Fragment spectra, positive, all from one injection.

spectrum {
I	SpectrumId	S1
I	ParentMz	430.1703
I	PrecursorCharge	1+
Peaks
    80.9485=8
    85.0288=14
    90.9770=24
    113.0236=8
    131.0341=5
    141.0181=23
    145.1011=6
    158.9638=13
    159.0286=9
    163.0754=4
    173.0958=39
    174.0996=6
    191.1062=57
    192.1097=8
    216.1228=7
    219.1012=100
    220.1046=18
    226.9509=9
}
Ion C19H28NO10+, likely [M+NH4]+ of C19H24O10; structure open. RT = 178 s.
Structure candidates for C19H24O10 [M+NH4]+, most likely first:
14% CC(Cc1ccc(C(C)C(=O)OC2OC(C(=O)O)C(O)C(O)C2O)cc1)C(=O)O
4% CC(Cc1ccc(C(C)C(=O)O)cc1)C(=O)OC1OC(C(=O)O)C(O)C(O)C1O (in silico)
82% not listed
Fragment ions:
219.1012 = C13H15O3+
216.1228 = C10H18NO4+
191.1062 = C12H15O2+
173.0958 = C12H13O+
163.0754 = C10H11O2+
159.0286 = C6H7O5+
145.1011 = C11H13+
141.0181 = C6H5O4+
131.0341 = C5H7O4+
113.0236 = C5H5O3+
85.0288 = C4H5O2+

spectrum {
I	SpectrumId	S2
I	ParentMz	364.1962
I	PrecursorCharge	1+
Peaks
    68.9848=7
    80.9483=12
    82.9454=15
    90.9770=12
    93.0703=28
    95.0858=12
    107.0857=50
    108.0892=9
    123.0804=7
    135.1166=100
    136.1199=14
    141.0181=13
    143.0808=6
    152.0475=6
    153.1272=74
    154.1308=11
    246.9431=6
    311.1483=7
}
Ion C16H30NO8+, likely [M+NH4]+ of C16H26O8; structure open. Class: Organooxygen compounds. RT = 179 s.
Fragment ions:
311.1483 = C16H23O6+ (2 H2O + NH3 lost)
153.1272 = C10H17O+
141.0181 = C6H5O4+
135.1166 = C10H15+
123.0804 = C8H11O+
107.0857 = C8H11+
95.0858 = C7H11+
93.0703 = C7H9+

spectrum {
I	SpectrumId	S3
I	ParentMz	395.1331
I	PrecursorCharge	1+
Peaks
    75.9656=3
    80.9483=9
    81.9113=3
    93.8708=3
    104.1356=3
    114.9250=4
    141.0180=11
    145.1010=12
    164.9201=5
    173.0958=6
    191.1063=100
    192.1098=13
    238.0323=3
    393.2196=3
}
The ion is C19H23O9+. RT = 182 s.
Structure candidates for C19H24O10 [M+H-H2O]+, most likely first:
30% CC(Cc1ccc(C(C)C(=O)OC2OC(C(=O)O)C(O)C(O)C2O)cc1)C(=O)O
70% not listed
Fragment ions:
191.1063 = C12H15O2+
173.0958 = C12H13O+
145.1010 = C11H13+
141.0180 = C6H5O4+

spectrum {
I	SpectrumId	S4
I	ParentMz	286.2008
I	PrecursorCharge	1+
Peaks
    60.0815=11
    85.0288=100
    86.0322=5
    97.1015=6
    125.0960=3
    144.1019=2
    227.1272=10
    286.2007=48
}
The ion is C15H28NO4+. RT = 187 s.
Fragment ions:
286.2007 = C15H28NO4+ precursor
227.1272 = C12H19O4+ (C3H9N lost)
97.1015 = C7H13+ (C8H15NO4 lost)
85.0288 = C4H5O2+
60.0815 = C3H10N+

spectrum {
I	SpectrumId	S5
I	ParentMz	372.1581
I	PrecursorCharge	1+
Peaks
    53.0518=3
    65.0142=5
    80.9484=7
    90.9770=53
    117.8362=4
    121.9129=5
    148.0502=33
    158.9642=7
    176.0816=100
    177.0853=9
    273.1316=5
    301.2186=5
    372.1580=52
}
Trazodone, O=c1n(CCCN2CCN(c3cccc(Cl)c3)CC2)nc2ccccn12; C19H22ClN5O, [M+H]+. No standard was run. Class: Diazinanes. RT = 192 s.
Structure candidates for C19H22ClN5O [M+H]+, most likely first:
97% Trazodone, O=c1n(CCCN2CCN(c3cccc(Cl)c3)CC2)nc2ccccn12
3% not listed
Fragment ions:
372.1580 = C19H23ClN5O+ precursor
176.0816 = C9H10N3O+ (*CCCn1nc2ccccn2c1=O)
148.0502 = C7H6N3O+ (*Cn1nc2ccccn2c1=O)
65.0142 = C3HN2+

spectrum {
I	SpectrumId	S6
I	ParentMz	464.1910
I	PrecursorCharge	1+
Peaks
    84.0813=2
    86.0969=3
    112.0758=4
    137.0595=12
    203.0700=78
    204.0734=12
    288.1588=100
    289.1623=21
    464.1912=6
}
Ion C23H30NO9+, likely [M+H]+ of C23H29NO9; structure open. RT = 200 s.
Structure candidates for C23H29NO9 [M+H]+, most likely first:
21% COc1cc(C=CC=CC(=O)N2CCCCC2)ccc1OC1OC(C(=O)O)C(O)C(O)C1O (in silico)
3% COc1ccc(C=CC=CC(=O)N2CCCCC2)cc1OC1OC(C(=O)O)C(O)C(O)C1O (in silico)
76% not listed
Fragment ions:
464.1912 = C23H30NO9+ precursor
288.1588 = C17H22NO3+ (C6H8O6 lost)
203.0700 = C12H11O3+
137.0595 = C8H9O2+

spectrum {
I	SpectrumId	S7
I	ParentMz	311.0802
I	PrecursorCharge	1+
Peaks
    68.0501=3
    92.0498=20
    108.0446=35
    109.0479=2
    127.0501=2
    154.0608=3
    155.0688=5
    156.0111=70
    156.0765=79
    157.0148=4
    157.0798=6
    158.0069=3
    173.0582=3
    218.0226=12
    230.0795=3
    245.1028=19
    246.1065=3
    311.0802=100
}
[M+H]+ of Sulfadimethoxine (C12H14N4O4S); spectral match. COc1cc(NS(=O)(=O)c2ccc(N)cc2)nc(OC)n1 Could also be Sulfadoxine (COc1ncnc(NS(=O)(=O)c2ccc(N)cc2)c1OC). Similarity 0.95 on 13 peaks. RT = 201 s.
Fragment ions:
311.0802 = C12H15N4O4S+ precursor
245.1028 = C12H13N4O2+ (H2O2S lost)
218.0226 = C6H8N3O4S+ (C6H7N lost)
156.0765 = C6H10N3O2+ (C6H5NO2S lost)
156.0111 = C6H6NO2S+ (C6H9N3O2 lost)
154.0608 = C6H8N3O2+ (C6H7NO2S lost)
127.0501 = C5H7N2O2+ (C7H8N2O2S lost)
108.0446 = C6H6NO+
92.0498 = C6H6N+

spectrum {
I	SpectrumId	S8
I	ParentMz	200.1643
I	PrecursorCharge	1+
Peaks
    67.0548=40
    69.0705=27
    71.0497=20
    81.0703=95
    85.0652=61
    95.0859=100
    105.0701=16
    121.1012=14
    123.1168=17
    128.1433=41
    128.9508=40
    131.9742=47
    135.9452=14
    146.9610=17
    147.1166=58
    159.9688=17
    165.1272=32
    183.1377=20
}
The ion is C11H22NO2+. RT = 205 s.
Fragment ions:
183.1377 = C11H19O2+ (NH3 lost)
165.1272 = C11H17O+ (H2O + NH3 lost)
147.1166 = C11H15+ (2 H2O + NH3 lost)
123.1168 = C9H15+ (C2H7NO2 lost)
121.1012 = C9H13+ (C2H9NO2 lost)
105.0701 = C8H9+ (C3H13NO2 lost)
95.0859 = C7H11+ (C4H11NO2 lost)
85.0652 = C5H9O+ (C6H13NO lost)
81.0703 = C6H9+ (C5H13NO2 lost)
71.0497 = C4H7O+ (C7H15NO lost)
69.0705 = C5H9+ (C6H13NO2 lost)
67.0548 = C5H7+ (C6H15NO2 lost)

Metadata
Sample origin: Homo sapiens
MS platform: Q Exactive
Material: blood plasma
Project: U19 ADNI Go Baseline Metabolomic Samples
Keywords: plasma
Accession: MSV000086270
